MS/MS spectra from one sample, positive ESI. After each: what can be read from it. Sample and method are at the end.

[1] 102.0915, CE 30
74.097[999] [C4H12N+ (loss of CO)] / 58.066[432] [C3H8N+ (loss of C2H4O)] / 72.082[158] [C4H10N+ (loss of CH2O)] / 57.071[70] [C4H9+ (loss of CH3NO)] / 87.068[53]
71.050[52] [C4H7O+ (loss of CH5N)] / 85.029[49]
Call: Ion formula C5H12NO+; adduct and structure open. Estimated probability 0.94. Retention 651 s.

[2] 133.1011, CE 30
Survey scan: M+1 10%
105.071[999] [C8H9+ (loss of C2H4)] / 133.101[689] [C10H13+ precursor] / 88.022[220] / 104.963[98] / 93.071[90] [C7H9+ (loss of C3H4)]
56.943[78] / 118.942[52] / 74.954[45] / 106.074[41] / 90.948[37]
72.938[36] / 88.969[35] / 86.097[35] / 122.974[24] / 86.953[24]
91.055[21] / 102.948[20] / 75.069[14]
Call: Ion formula C10H13+; adduct and structure open. Estimated probability 0.99. Retention 649 s.

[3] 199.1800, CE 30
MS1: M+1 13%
199.181[999] [C11H23N2O+ precursor] / 74.097[776] [C4H12N+] / 73.040[671] [C2H5N2O+] / 100.076[280] [C5H10NO+ (loss of C6H13N)] / 83.086[200] [C6H11+]
69.071[114] [C5H9+] / 61.041[83] / 81.071[73] [C6H9+] / 182.155[73] [C11H20NO+ (loss of NH3)] / 111.118[71] [C8H15+ (loss of C3H8N2O)]
121.101[70] [C9H13+ (loss of C2H10N2O)] / 97.102[66] [C7H13+] / 72.045[65] [C3H6NO+] / 106.964[61] / 139.076[59]
95.086[55] [C7H11+] / 156.174[51] / 85.065[49] [C5H9O+] / 71.050[46] [C4H7O+] / 107.086[45] [C8H11+ (loss of C3H12N2O)]
152.970[45] / 123.080[41] / 58.066[36] [C3H8N+] / 153.090[32] / 135.116[31]
57.071[30] / 125.097[30] / 181.121[29]
Call: Likely formula C11H22N2O ([M+H]+, ion C11H23N2O+). Estimated probability 0.91. Retention 641 s.
Possible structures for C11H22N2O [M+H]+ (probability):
3-cyclohexyl-1,1-diethylurea, CCN(CC)C(=O)NC1CCCCC1 10%
not listed 90%

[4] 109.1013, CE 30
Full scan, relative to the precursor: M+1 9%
109.101[999] [C8H13+ precursor] / 67.055[945] [C5H7+ (loss of C3H6)] / 81.071[301] [C6H9+ (loss of C2H4)] / 70.043[133] / 79.055[88] [C6H7+ (loss of C2H6)]
55.055[66] [C4H7+ (loss of C4H6)] / 107.086[64] / 65.039[34] / 82.066[27]
Call: Ion formula C8H13+; adduct and structure open. Estimated probability 1.00. Retention 651 s.

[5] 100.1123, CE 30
83.086[999] [C6H11+ (loss of NH3)] / 55.055[703] [C4H7+ (loss of C2H7N)] / 58.030[188] / 69.034[141] / 72.045[105]
82.066[87] / 56.050[65] [C3H6N+ (loss of C3H8)] / 59.050[55] / 98.061[48] / 71.050[44]
96.053[39] / 88.947[38]
Call: Ion formula C6H14N+; adduct and structure open. Estimated probability 0.97. Retention 653 s.

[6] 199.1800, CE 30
199.181[999] [C11H23N2O+ precursor] / 74.097[994] [C4H12N+] / 73.040[456] [C2H5N2O+] / 100.076[357] [C5H10NO+ (loss of C6H13N)] / 72.045[147] [C3H6NO+]
83.086[139] [C6H11+] / 69.071[126] [C5H9+] / 111.118[84] [C8H15+ (loss of C3H8N2O)] / 135.117[69] [C10H15+ (loss of CH8N2O)] / 95.086[68] [C7H11+]
106.964[63] / 121.101[52] [C9H13+ (loss of C2H10N2O)] / 81.071[50] [C6H9+] / 57.071[50] [C4H9+] / 71.050[50] [C4H7O+]
123.080[48] / 182.190[42] / 97.065[41] [C6H9O+] / 61.041[36] / 107.086[35]
85.065[35] / 117.067[34] / 152.143[33] / 153.128[31] / 93.071[29]
139.076[28] / 67.055[27] / 55.055[26]
Call: Likely formula C11H22N2O ([M+H]+, ion C11H23N2O+). Estimated probability 0.91. Retention 651 s.
Possible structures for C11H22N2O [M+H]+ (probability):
3-cyclohexyl-1,1-diethylurea, CCN(CC)C(=O)NC1CCCCC1 10%
not listed 90%

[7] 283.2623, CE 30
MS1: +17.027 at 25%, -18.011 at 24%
95.086[999] [C7H11+] / 123.080[983] [C8H11O+] / 81.071[926] [C6H9+] / 109.101[825] [C8H13+] / 283.264[817] [C18H35O2+ precursor]
97.065[760] [C6H9O+] / 83.086[637] [C6H11+] / 89.060[618] / 121.101[600] [C9H13+] / 135.116[559]
69.071[545] [C5H9+] / 57.071[524] [C4H9+] / 265.252[477] / 93.071[400] [C7H9+] / 71.086[391] [C5H11+]
67.055[336] [C5H7+] / 133.087[302] / 107.086[299] [C8H11+] / 223.098[281] / 173.927[265]
163.113[260] / 139.152[251] / 126.927[229]
Call: Likely formula C18H34O2 ([M+H]+, ion C18H35O2+). Estimated probability 0.91. Retention 651 s.

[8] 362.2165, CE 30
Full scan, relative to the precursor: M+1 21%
97.065[999] [C6H9O+] / 123.080[853] [C8H11O+] / 99.044[806] [C5H7O2+] / 136.061[786] / 113.060[551] [C6H9O2+]
169.087[501] [C9H13O3+] / 235.033[483] / 111.081[450] [C7H11O+] / 101.060[434] [C5H9O2+] / 107.086[432] [C8H11+]
95.086[430] [C7H11+] / 109.065[416] [C7H9O+]
Call: Ion formula C17H32NO7+; adduct and structure open. Estimated probability 0.91. Retention 642 s.

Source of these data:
Sample origin: Homo sapiens
Mass spectrometer: Agilent 6545 QTOF
Extract: 80% methanol
Genotype: KDM2B knockdown (shKDM2B)
Strain: MDA-MB-231
Material: breast cancer cells
Run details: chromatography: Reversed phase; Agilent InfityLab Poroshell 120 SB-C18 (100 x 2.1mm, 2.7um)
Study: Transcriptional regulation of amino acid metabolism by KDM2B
